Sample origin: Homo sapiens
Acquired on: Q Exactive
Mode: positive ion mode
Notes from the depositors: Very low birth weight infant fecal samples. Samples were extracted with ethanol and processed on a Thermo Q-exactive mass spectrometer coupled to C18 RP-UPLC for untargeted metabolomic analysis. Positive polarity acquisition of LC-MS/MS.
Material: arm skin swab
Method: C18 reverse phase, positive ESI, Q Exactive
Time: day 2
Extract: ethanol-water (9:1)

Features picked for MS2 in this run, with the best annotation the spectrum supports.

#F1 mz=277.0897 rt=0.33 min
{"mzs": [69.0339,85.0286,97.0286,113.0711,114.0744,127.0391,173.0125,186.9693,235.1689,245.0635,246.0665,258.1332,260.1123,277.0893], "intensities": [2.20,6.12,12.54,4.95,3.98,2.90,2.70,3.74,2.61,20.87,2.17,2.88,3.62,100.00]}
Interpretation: Likely formula C9H18O8 ([M+Na]+, ion C9H18NaO8+).
Peak formulas, by exact mass: m/z 69.0339 C4H5O+ | m/z 85.0286 C4H5O2+ | m/z 97.0286 C5H5O2+ | m/z 127.0391 C6H7O3+ | m/z 245.0635 C8H14NaO7+ | m/z 277.0893 precursor
Ranked candidates for C9H18O8 [M+Na]+: 2-methoxy-6-(1,2,3-trihydroxypropyl)oxane-3,4,5-triol, COC1OC(C(O)C(O)CO)C(O)C(O)C1O: 0.10 | COC1(CO)OC(C(O)CO)C(O)C(O)C1O (in silico): 0.05 | not listed: 0.85

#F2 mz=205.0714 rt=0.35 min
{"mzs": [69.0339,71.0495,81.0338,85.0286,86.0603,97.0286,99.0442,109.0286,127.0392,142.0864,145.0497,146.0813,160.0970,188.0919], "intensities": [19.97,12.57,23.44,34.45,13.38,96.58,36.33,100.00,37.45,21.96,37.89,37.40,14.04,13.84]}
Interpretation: Ion formula C8H13O6+; adduct and structure open.
Peak formulas, by exact mass: m/z 69.0339 C4H5O+ | m/z 71.0495 C4H7O+ | m/z 81.0338 C5H5O+ | m/z 85.0286 C4H5O2+ | m/z 97.0286 C5H5O2+ | m/z 99.0442 C5H7O2+ | m/z 109.0286 C6H5O2+ | m/z 127.0392 C6H7O3+ | m/z 145.0497 C6H9O4+

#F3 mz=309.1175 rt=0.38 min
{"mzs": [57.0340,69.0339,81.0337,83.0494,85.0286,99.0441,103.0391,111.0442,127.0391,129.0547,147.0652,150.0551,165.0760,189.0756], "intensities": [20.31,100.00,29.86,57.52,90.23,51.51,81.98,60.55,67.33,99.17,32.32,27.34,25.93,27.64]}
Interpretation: Ion formula C12H21O9+; adduct and structure open.
Peak formulas, by exact mass: m/z 57.0340 C3H5O+ | m/z 69.0339 C4H5O+ | m/z 81.0337 C5H5O+ | m/z 83.0494 C5H7O+ | m/z 85.0286 C4H5O2+ | m/z 99.0441 C5H7O2+ | m/z 103.0391 C4H7O3+ | m/z 111.0442 C6H7O2+ | m/z 127.0391 C6H7O3+ | m/z 129.0547 C6H9O3+ | m/z 147.0652 C6H11O4+ | m/z 165.0760 C6H13O5+ | m/z 189.0756 C8H13O5+

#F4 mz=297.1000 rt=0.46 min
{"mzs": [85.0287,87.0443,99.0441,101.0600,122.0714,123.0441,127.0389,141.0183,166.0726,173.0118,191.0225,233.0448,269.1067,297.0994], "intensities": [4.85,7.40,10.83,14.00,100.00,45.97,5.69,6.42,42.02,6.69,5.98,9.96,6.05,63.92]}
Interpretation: Unknown.

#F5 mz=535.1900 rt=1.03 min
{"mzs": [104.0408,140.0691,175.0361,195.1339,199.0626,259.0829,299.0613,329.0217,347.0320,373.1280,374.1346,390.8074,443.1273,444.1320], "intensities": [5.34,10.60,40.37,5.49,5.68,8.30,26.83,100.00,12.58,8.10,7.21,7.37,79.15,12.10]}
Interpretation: Unknown.
